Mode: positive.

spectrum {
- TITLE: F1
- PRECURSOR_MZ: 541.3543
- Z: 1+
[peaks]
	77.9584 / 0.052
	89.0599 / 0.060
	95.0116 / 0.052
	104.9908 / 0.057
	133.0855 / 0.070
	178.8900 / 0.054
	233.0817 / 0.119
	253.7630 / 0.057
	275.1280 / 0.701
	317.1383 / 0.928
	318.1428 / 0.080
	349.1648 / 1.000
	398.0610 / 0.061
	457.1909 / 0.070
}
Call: Likely formula C33H48O6 ([M+H]+, ion C33H49O6+). Estimated probability 0.98. It comes off at 966 s.
Peak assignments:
- 233.0817 = C13H13O4+
- 275.1280 = C16H19O4+
- 317.1383 = C18H21O5+
- 349.1648 = C19H25O6+
Ranked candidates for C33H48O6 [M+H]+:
- C=C(C)C(CC=C(C)C)CC1(CC=C(C)C)C(=O)C(C(CCC)CC(=O)OC)=C(O)C2=C1OC(C)C(C)C2=O 9%
- C=C(C)C1CC(CC2(CC=C(C)C)C(=O)C(C(CCC)CC(=O)OC)=C3OC(C)C(C)C(=O)C3=C2O)C1(C)C (in silico) 3%
- C=C(C)CCC(CC1(CC=C(C)C)C(=O)C(C(CCC)CC(=O)OC)=C2OC(C)C(C)C(=O)C2=C1O)C(=C)C (in silico) 3%
- something else 85%

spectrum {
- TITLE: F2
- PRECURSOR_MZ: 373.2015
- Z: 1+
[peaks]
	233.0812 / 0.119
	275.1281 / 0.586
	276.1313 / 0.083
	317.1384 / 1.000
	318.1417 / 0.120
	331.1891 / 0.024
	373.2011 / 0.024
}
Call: Likely formula C22H28O5 ([M+H]+, ion C22H29O5+). Estimated probability 1.00. It comes off at 955 s.
Peak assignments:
- 233.0812 = C13H13O4+
- 275.1281 = C16H19O4+
- 317.1384 = C18H21O5+
- 373.2011 = precursor
Ranked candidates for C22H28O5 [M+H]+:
- Mammea B/BA, CCCc1cc(=O)oc2c(C(=O)CC(C)C)c(O)c(CC=C(C)C)c(O)c12 20%
- Dihydrocostatolide, CCCc1cc(=O)oc2c3c(c4c(c12)OC(C)(C)CC4)OC(C)C(C)C3O 9%
- Isomammein, CCCc1cc(=O)oc2c(CC=C(C)C)c(O)c(C(=O)CC(C)C)c(O)c12 8%
- CCCC1CC(=O)Oc2c(CC=C(C)C)c(O)c3c(c21)OC(C)C(C)C3=O 4%
- something else 59%

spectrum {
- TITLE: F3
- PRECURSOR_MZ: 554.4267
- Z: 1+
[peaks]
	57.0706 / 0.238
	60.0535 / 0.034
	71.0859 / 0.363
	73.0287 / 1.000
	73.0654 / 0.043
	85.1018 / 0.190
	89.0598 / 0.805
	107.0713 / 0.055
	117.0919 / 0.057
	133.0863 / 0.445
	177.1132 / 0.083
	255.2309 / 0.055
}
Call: Likely formula C28H56O9 ([M+NH4]+, ion C28H60NO9+). Estimated probability 0.98. It comes off at 967 s.
Peak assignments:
- 57.0706 = C4H9+
- 71.0859 = C5H11+
- 73.0287 = C3H5O2+
- 73.0654 = C4H9O+
- 85.1018 = C6H13+
- 89.0598 = C4H9O2+
- 107.0713 = C4H11O3+
- 117.0919 = C6H13O2+
- 133.0863 = C6H13O3+
- 177.1132 = C8H17O4+
- 255.2309 = C16H31O2+
Ranked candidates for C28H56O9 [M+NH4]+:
- CCCCCCCCCCCCCC(=O)OCCOCCOCCOCCOCCOCCOCCO 25%
- something else 75%

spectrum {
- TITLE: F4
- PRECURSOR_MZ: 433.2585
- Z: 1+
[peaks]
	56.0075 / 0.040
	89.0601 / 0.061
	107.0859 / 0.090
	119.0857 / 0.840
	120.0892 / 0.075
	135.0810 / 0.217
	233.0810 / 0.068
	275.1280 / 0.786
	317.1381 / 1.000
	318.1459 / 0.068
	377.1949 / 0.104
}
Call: C25H37O6+ fits the precursor and fragments; [M+H]+ of C25H36O6. Structure not assigned. It comes off at 958 s.
Peak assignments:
- 107.0859 = C8H11+
- 119.0857 = C9H11+
- 135.0810 = C9H11O+
- 233.0810 = C13H13O4+
- 275.1280 = C16H19O4+
- 317.1381 = C18H21O5+
- 377.1949 = C21H29O6+

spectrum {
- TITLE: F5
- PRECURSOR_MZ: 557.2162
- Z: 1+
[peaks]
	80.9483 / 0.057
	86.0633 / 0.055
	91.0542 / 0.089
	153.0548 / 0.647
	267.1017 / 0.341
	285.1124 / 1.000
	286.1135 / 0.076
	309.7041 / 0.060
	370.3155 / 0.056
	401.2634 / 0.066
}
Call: Likely formula C33H32O8 ([M+H]+, ion C33H33O8+). Estimated probability 0.92. It comes off at 968 s.
Peak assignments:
- 91.0542 = C7H7+
- 153.0548 = C8H9O3+
- 267.1017 = C17H15O3+
- 285.1124 = C17H17O4+
Ranked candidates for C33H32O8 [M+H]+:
- Piperaduncin c, COc1cc(O)c(C(=O)CCc2ccccc2)c(O)c1Cc1c(OC)cc(O)c(C(=O)CCc2ccccc2)c1O 46%
- something else 54%

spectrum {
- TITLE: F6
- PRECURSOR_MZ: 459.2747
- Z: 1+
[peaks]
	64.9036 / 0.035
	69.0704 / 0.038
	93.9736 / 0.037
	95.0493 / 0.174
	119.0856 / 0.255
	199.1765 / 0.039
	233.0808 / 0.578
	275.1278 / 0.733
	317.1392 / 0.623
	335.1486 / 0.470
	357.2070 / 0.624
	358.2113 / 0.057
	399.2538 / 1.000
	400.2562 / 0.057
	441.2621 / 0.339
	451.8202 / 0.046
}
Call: Composition C27H39O6+; not identified further. Estimated probability 0.96. It comes off at 961 s.
Peak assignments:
- 95.0493 = C6H7O+
- 119.0856 = C9H11+
- 233.0808 = C13H13O4+
- 275.1278 = C16H19O4+
- 317.1392 = C18H21O5+
- 335.1486 = C18H23O6+
- 357.2070 = C22H29O4+
- 399.2538 = C25H35O4+
- 441.2621 = C27H37O5+

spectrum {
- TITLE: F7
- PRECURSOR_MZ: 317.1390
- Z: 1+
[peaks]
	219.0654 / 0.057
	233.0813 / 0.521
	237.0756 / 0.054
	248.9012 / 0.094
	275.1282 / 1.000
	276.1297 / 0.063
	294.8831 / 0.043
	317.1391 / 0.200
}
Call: Likely formula C18H20O5 ([M+H]+, ion C18H21O5+). Estimated probability 0.93. It comes off at 957 s.
Peak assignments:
- 219.0654 = C12H11O4+
- 233.0813 = C13H13O4+
- 237.0756 = C12H13O5+
- 275.1282 = C16H19O4+
- 317.1391 = precursor

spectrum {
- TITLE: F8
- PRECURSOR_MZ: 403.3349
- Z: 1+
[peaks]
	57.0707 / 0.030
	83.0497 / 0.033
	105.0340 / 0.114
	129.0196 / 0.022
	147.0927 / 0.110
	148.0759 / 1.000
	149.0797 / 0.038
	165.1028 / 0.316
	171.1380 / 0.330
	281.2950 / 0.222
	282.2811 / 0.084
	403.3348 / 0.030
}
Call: Likely formula C25H42N2O2 ([M+H]+, ion C25H43N2O2+). Estimated probability 0.98. It comes off at 970 s.
Peak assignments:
- 105.0340 = C7H5O+
- 147.0927 = C9H11N2+
- 148.0759 = C9H10NO+
- 165.1028 = C9H13N2O+
- 171.1380 = C10H19O2+
- 281.2950 = C18H37N2+
- 403.3348 = precursor

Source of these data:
Acquired on: Q-Exactive plus
Method: MS1 resolution 17K, TOP4
Material: NIH standard mixture
Dose: concentration level 1
Run type: standard
Study: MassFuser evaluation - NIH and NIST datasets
